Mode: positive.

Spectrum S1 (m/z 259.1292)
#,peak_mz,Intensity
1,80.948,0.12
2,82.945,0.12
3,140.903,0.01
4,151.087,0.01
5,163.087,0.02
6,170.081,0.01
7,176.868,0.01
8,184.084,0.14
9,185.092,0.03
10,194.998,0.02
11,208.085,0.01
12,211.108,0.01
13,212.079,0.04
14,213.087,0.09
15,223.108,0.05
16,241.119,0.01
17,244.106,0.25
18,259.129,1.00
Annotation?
C11H19N2O5+; most likely C11H18N2O5 as [M+H]+. No structure assigned. Confidence 0.95. Elutes at 42 s.
Peak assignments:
- m/z 151.087 C8H11N2O+
- m/z 163.087 C9H11N2O+
- m/z 170.081 C8H12NO3+
- m/z 184.084 C8H12N2O3+•
- m/z 185.092 C8H13N2O3+
- m/z 211.108 C10H15N2O3+
- m/z 212.079 C9H12N2O4+•
- m/z 213.087 C9H13N2O4+
- m/z 223.108 C11H15N2O3+
- m/z 241.119 C11H17N2O4+
- m/z 244.106 C10H16N2O5+•
- m/z 259.129 C11H19N2O5+ precursor
Structure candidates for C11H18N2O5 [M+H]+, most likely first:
- aplysiapalythine C, CN=C1CC(O)(CO)CC(NCC(=O)O)=C1OC: 29%
- COC1=C(NC=C(O)CO)CC(O)(CO)CC1=N (in silico): 6%
- none of these: 65%

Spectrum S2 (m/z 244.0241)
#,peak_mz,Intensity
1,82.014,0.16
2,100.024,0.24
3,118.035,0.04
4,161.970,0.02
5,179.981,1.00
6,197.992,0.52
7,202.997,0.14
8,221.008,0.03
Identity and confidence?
Unknown. Elutes at 46 s.

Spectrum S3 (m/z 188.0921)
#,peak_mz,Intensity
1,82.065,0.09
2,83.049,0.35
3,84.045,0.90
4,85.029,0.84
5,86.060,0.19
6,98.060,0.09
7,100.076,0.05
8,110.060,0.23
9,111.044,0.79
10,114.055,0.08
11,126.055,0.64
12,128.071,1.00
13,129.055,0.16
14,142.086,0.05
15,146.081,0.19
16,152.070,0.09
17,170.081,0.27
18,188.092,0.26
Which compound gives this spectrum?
Composition C8H14NO4+; not identified further. Class: Organooxygen compounds. Possibly formed in the source. Confidence 1.00. Elutes at 58 s.
Peak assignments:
- m/z 82.065 C5H8N+
- m/z 83.049 C5H7O+
- m/z 84.045 C4H6NO+
- m/z 85.029 C4H5O2+
- m/z 86.060 C4H8NO+
- m/z 98.060 C5H8NO+
- m/z 100.076 C5H10NO+
- m/z 110.060 C6H8NO+
- m/z 111.044 C6H7O2+
- m/z 114.055 C5H8NO2+
- m/z 126.055 C6H8NO2+
- m/z 128.071 C6H10NO2+
- m/z 129.055 C6H9O3+
- m/z 142.086 C7H12NO2+
- m/z 146.081 C6H12NO3+
- m/z 152.070 C8H10NO2+
- m/z 170.081 C8H12NO3+
- m/z 188.092 C8H14NO4+ precursor

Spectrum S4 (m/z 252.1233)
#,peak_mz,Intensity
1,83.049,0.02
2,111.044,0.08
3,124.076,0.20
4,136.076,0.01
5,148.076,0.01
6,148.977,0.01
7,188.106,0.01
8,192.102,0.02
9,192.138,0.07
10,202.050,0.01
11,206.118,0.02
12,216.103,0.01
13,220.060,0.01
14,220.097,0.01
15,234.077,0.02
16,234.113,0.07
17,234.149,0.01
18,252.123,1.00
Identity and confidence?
Composition C13H18NO4+; not identified further. Confidence 1.00. Elutes at 70 s.
Peak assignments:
- m/z 83.049 C5H7O+
- m/z 111.044 C6H7O2+
- m/z 124.076 C7H10NO+
- m/z 136.076 C8H10NO+
- m/z 148.076 C9H10NO+
- m/z 188.106 C12H14NO+
- m/z 192.102 C11H14NO2+
- m/z 206.118 C12H16NO2+
- m/z 220.097 C12H14NO3+
- m/z 234.113 C13H16NO3+
- m/z 252.123 C13H18NO4+ precursor

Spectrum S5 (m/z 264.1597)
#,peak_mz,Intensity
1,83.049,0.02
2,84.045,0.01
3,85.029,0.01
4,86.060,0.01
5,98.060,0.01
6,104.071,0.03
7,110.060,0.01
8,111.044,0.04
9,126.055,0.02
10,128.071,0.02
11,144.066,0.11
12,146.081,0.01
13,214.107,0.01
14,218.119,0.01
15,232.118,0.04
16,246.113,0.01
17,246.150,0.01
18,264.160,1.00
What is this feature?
Composition C15H22NO3+; not identified further. Confidence 0.95. Elutes at 74 s.
Peak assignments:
- m/z 83.049 C5H7O+
- m/z 84.045 C4H6NO+
- m/z 85.029 C4H5O2+
- m/z 86.060 C4H8NO+
- m/z 98.060 C5H8NO+
- m/z 104.071 C4H10NO2+
- m/z 110.060 C6H8NO+
- m/z 111.044 C6H7O2+
- m/z 126.055 C6H8NO2+
- m/z 128.071 C6H10NO2+
- m/z 144.066 C6H10NO3+
- m/z 146.081 C6H12NO3+
- m/z 246.150 C15H20NO2+
- m/z 264.160 C15H22NO3+ precursor

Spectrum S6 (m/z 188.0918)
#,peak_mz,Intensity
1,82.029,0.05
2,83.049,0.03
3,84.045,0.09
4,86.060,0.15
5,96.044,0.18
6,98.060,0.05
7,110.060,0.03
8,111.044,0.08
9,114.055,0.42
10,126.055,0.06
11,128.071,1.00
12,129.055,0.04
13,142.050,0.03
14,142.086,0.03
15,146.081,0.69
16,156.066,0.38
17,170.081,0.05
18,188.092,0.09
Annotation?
Composition C8H14NO4+; not identified further. Class: Organooxygen compounds. Confidence 1.00. Elutes at 90 s.
Peak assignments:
- m/z 82.029 C4H4NO+
- m/z 84.045 C4H6NO+
- m/z 86.060 C4H8NO+
- m/z 96.044 C5H6NO+
- m/z 98.060 C5H8NO+
- m/z 111.044 C6H7O2+
- m/z 114.055 C5H8NO2+
- m/z 126.055 C6H8NO2+
- m/z 128.071 C6H10NO2+
- m/z 129.055 C6H9O3+
- m/z 146.081 C6H12NO3+
- m/z 156.066 C7H10NO3+
- m/z 170.081 C8H12NO3+
- m/z 188.092 C8H14NO4+ precursor

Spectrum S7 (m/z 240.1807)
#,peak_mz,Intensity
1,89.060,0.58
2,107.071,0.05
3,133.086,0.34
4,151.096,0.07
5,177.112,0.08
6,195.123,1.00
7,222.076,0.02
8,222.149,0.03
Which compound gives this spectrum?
C10H26NO5+; most likely C10H22O5 as [M+NH4]+. No structure assigned. Class: Organooxygen compounds. Confidence 0.94. Elutes at 98 s.
Peak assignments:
- m/z 89.060 C4H9O2+
- m/z 107.071 C4H11O3+
- m/z 151.096 C6H15O4+
- m/z 177.112 C8H17O4+
- m/z 195.123 C8H19O5+
Structure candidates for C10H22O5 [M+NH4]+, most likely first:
- 3,6,9,12-Tetraoxatetradecan-1-ol, CCOCCOCCOCCOCCO: 43%
- none of these: 57%

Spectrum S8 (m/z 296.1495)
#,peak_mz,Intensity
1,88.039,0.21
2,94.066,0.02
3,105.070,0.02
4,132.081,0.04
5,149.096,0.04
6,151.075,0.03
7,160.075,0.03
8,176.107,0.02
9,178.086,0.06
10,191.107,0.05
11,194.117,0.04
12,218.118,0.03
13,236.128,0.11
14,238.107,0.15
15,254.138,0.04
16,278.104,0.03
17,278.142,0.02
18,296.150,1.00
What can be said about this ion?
C15H22NO5+; most likely C15H21NO5 as [M+H]+. No structure assigned. Confidence 0.71. Elutes at 123 s.
Peak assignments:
- m/z 88.039 C3H6NO2+
- m/z 94.066 C6H8N+
- m/z 105.070 C8H9+
- m/z 132.081 C9H10N+
- m/z 149.096 C10H13O+
- m/z 151.075 C9H11O2+
- m/z 160.075 C10H10NO+
- m/z 176.107 C11H14NO+
- m/z 178.086 C10H12NO2+
- m/z 191.107 C12H15O2+
- m/z 194.117 C11H16NO2+
- m/z 218.118 C13H16NO2+
- m/z 236.128 C13H18NO3+
- m/z 238.107 C12H16NO4+
- m/z 296.150 C15H22NO5+ precursor

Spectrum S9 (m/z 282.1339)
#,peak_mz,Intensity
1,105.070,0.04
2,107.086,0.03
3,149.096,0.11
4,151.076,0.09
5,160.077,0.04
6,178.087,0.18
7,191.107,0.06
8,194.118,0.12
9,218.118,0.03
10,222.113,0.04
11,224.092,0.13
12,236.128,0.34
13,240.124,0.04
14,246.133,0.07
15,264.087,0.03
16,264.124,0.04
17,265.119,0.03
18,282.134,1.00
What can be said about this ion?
C14H20NO5+; most likely C14H19NO5 as [M+H]+. No structure assigned. Class: Carboxylic acids and derivatives. Confidence 0.94. Elutes at 125 s.
Peak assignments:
- m/z 105.070 C8H9+
- m/z 107.086 C8H11+
- m/z 149.096 C10H13O+
- m/z 151.076 C9H11O2+
- m/z 160.077 C10H10NO+
- m/z 178.087 C10H12NO2+
- m/z 191.107 C12H15O2+
- m/z 194.118 C11H16NO2+
- m/z 218.118 C13H16NO2+
- m/z 222.113 C12H16NO3+
- m/z 224.092 C11H14NO4+
- m/z 236.128 C13H18NO3+
- m/z 240.124 C12H18NO4+
- m/z 282.134 C14H20NO5+ precursor
Structure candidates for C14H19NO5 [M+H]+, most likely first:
- CC(=O)C=CC=C(C)C1CNC(C(=O)O)C1CC(=O)O (in silico): 22%
- none of these: 78%

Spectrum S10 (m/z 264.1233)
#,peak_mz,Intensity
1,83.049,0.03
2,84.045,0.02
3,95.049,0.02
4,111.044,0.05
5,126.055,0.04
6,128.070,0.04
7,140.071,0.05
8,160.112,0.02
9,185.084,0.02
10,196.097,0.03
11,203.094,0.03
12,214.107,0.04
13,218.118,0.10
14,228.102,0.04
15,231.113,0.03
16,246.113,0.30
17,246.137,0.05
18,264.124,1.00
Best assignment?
Composition C14H18NO4+; not identified further. Confidence 1.00. Elutes at 127 s.
Peak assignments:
- m/z 83.049 C5H7O+
- m/z 84.045 C4H6NO+
- m/z 95.049 C6H7O+
- m/z 111.044 C6H7O2+
- m/z 126.055 C6H8NO2+
- m/z 128.070 C6H10NO2+
- m/z 140.071 C7H10NO2+
- m/z 160.112 C11H14N+
- m/z 196.097 C10H14NO3+
- m/z 214.107 C10H16NO4+
- m/z 218.118 C13H16NO2+
- m/z 228.102 C14H14NO2+
- m/z 246.113 C14H16NO3+
- m/z 264.124 C14H18NO4+ precursor

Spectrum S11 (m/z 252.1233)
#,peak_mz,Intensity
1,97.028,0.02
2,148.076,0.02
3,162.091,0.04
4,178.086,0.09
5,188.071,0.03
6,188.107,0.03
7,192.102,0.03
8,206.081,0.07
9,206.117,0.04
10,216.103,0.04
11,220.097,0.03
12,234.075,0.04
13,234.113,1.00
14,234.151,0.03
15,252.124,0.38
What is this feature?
C13H18NO4+; most likely C13H17NO4 as [M+H]+. No structure assigned. Confidence 0.93. Elutes at 132 s.
Peak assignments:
- m/z 178.086 C10H12NO2+
- m/z 206.081 C11H12NO3+
- m/z 216.103 C13H14NO2+
- m/z 234.113 C13H16NO3+
- m/z 252.124 C13H18NO4+ precursor

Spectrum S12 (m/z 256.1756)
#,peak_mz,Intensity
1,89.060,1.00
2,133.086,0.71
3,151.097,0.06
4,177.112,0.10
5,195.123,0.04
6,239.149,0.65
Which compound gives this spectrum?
[M+NH4]+ of C10H22O6: pentaethylene glycol, OCCOCCOCCOCCOCCO. Class: Organooxygen compounds. Confidence 0.91. Elutes at 146 s.
Peak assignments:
- m/z 89.060 C4H9O2+
- m/z 133.086 C6H13O3+
- m/z 151.097 C6H15O4+
- m/z 177.112 C8H17O4+
- m/z 195.123 C8H19O5+
- m/z 239.149 C10H23O6+
Structure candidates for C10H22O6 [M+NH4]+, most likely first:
- pentaethylene glycol, OCCOCCOCCOCCOCCO: 91%
- none of these: 9%

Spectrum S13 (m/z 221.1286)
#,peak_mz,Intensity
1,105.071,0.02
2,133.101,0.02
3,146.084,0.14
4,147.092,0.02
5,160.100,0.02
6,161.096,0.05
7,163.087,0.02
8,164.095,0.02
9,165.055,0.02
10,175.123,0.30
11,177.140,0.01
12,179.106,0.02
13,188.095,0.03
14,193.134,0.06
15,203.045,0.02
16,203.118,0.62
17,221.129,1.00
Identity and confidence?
C12H17N2O2+; most likely C12H16N2O2 as [M+H]+. No structure assigned. Confidence 0.75. Elutes at 147 s.
Peak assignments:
- m/z 146.084 C9H10N2+•
- m/z 161.096 C11H13O+
- m/z 175.123 C11H15N2+
- m/z 193.134 C11H17N2O+
- m/z 203.118 C12H15N2O+
- m/z 221.129 C12H17N2O2+ precursor

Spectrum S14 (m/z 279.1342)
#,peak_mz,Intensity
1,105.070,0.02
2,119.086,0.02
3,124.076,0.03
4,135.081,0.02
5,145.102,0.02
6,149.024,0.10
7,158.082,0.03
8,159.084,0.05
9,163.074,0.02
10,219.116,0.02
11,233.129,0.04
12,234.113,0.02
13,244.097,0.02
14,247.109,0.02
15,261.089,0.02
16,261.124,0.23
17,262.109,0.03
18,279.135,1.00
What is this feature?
Composition C14H19N2O4+; not identified further. Confidence 0.94. Elutes at 149 s.
Peak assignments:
- m/z 105.070 C8H9+
- m/z 119.086 C9H11+
- m/z 124.076 C7H10NO+
- m/z 135.081 C9H11O+
- m/z 145.102 C11H13+
- m/z 149.024 C8H5O3+
- m/z 158.082 C7H12NO3+
- m/z 233.129 C13H17N2O2+
- m/z 234.113 C13H16NO3+
- m/z 244.097 C14H14NO3+
- m/z 247.109 C13H15N2O3+
- m/z 261.124 C14H17N2O3+
- m/z 279.135 C14H19N2O4+ precursor

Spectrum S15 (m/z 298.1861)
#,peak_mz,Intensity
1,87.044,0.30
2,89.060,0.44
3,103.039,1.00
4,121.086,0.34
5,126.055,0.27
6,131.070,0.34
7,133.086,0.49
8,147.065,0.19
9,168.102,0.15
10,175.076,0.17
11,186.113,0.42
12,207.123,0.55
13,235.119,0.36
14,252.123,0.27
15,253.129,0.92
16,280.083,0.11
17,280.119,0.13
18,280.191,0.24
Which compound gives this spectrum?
Composition C12H28NO7+; not identified further. Confidence 0.96. Elutes at 149 s.
Peak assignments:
- m/z 87.044 C4H7O2+
- m/z 89.060 C4H9O2+
- m/z 103.039 C4H7O3+
- m/z 121.086 C5H13O3+
- m/z 131.070 C6H11O3+
- m/z 133.086 C6H13O3+
- m/z 147.065 C6H11O4+
- m/z 168.102 C9H14NO2+
- m/z 186.113 C9H16NO3+
- m/z 207.123 C9H19O5+
- m/z 253.129 C10H21O7+

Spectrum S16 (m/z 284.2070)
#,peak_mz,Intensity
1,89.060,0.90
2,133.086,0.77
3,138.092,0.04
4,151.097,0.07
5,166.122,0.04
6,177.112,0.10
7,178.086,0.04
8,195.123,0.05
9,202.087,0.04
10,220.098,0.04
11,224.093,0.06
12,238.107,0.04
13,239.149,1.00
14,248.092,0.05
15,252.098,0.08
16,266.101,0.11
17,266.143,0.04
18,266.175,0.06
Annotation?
C12H30NO6+; most likely C12H26O6 as [M+NH4]+. No structure assigned. Class: Organooxygen compounds. Confidence 0.91. Elutes at 151 s.
Peak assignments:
- m/z 89.060 C4H9O2+
- m/z 133.086 C6H13O3+
- m/z 151.097 C6H15O4+
- m/z 195.123 C8H19O5+
- m/z 239.149 C10H23O6+
Structure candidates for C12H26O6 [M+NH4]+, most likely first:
- 3,6,9,12,15-Pentaoxaheptadecan-1-ol, CCOCCOCCOCCOCCOCCO: 41%
- none of these: 59%

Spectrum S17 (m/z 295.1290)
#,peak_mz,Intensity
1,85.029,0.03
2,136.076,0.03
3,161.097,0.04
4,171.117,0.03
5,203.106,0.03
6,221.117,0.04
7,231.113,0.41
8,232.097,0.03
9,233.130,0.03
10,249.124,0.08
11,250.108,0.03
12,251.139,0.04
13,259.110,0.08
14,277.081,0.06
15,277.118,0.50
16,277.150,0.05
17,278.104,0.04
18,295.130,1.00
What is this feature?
Composition C14H19N2O5+; not identified further. Confidence 1.00. Elutes at 151 s.
Peak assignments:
- m/z 85.029 C4H5O2+
- m/z 136.076 C8H10NO+
- m/z 161.097 C11H13O+
- m/z 171.117 C13H15+
- m/z 203.106 C13H15O2+
- m/z 221.117 C13H17O3+
- m/z 231.113 C13H15N2O2+
- m/z 232.097 C13H14NO3+
- m/z 233.130 C13H17N2O2+
- m/z 249.124 C13H17N2O3+
- m/z 250.108 C13H16NO4+
- m/z 251.139 C13H19N2O3+
- m/z 277.118 C14H17N2O4+
- m/z 295.130 C14H19N2O5+ precursor

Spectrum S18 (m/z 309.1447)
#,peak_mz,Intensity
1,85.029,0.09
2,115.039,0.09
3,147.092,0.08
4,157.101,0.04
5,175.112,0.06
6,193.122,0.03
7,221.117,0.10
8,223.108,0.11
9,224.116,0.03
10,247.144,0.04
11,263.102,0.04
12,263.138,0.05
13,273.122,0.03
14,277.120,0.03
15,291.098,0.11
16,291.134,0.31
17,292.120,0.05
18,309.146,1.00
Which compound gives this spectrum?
Composition C15H21N2O5+; not identified further. Confidence 0.99. Elutes at 153 s.
Peak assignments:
- m/z 85.029 C4H5O2+
- m/z 115.039 C5H7O3+
- m/z 147.092 C9H11N2+
- m/z 157.101 C12H13+
- m/z 175.112 C12H15O+
- m/z 193.122 C12H17O2+
- m/z 221.117 C13H17O3+
- m/z 223.108 C11H15N2O3+
- m/z 224.116 C11H16N2O3+•
- m/z 247.144 C14H19N2O2+
- m/z 263.102 C13H15N2O4+
- m/z 263.138 C14H19N2O3+
- m/z 291.134 C15H19N2O4+
- m/z 309.146 C15H21N2O5+ precursor

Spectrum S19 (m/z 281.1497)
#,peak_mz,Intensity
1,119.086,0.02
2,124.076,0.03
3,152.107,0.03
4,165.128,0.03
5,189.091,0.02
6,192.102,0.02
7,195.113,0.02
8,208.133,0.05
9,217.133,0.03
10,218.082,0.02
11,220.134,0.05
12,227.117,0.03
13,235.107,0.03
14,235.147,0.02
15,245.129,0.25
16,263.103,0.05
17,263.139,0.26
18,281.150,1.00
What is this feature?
Best ion formula, uncertain: C14H21N2O4+. Confidence 0.89. Elutes at 154 s.
Peak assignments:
- m/z 119.086 C9H11+
- m/z 124.076 C7H10NO+
- m/z 152.107 C9H14NO+
- m/z 165.128 C11H17O+
- m/z 189.091 C12H13O2+
- m/z 192.102 C11H14NO2+
- m/z 195.113 C10H15N2O2+
- m/z 208.133 C12H18NO2+
- m/z 217.133 C13H17N2O+
- m/z 218.082 C12H12NO3+
- m/z 220.134 C13H18NO2+
- m/z 227.117 C14H15N2O+
- m/z 235.107 C12H15N2O3+
- m/z 245.129 C14H17N2O2+
- m/z 263.139 C14H19N2O3+
- m/z 281.150 C14H21N2O4+ precursor

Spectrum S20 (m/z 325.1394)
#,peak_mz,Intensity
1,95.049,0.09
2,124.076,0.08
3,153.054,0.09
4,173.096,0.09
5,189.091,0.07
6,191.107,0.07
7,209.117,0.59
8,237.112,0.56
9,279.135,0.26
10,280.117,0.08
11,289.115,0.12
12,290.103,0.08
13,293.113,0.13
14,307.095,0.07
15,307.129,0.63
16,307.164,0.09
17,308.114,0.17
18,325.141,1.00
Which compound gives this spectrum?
Composition C15H21N2O6+; not identified further. Confidence 0.99. Elutes at 154 s.
Peak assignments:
- m/z 95.049 C6H7O+
- m/z 124.076 C7H10NO+
- m/z 153.054 C8H9O3+
- m/z 173.096 C12H13O+
- m/z 189.091 C12H13O2+
- m/z 191.107 C12H15O2+
- m/z 209.117 C12H17O3+
- m/z 237.112 C13H17O4+
- m/z 279.135 C14H19N2O4+
- m/z 280.117 C14H18NO5+
- m/z 290.103 C15H16NO5+
- m/z 293.113 C14H17N2O5+
- m/z 307.129 C15H19N2O5+
- m/z 325.141 C15H21N2O6+ precursor

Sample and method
Source given for the study: environmental samples
Acquired on: Q Exactive
Preparation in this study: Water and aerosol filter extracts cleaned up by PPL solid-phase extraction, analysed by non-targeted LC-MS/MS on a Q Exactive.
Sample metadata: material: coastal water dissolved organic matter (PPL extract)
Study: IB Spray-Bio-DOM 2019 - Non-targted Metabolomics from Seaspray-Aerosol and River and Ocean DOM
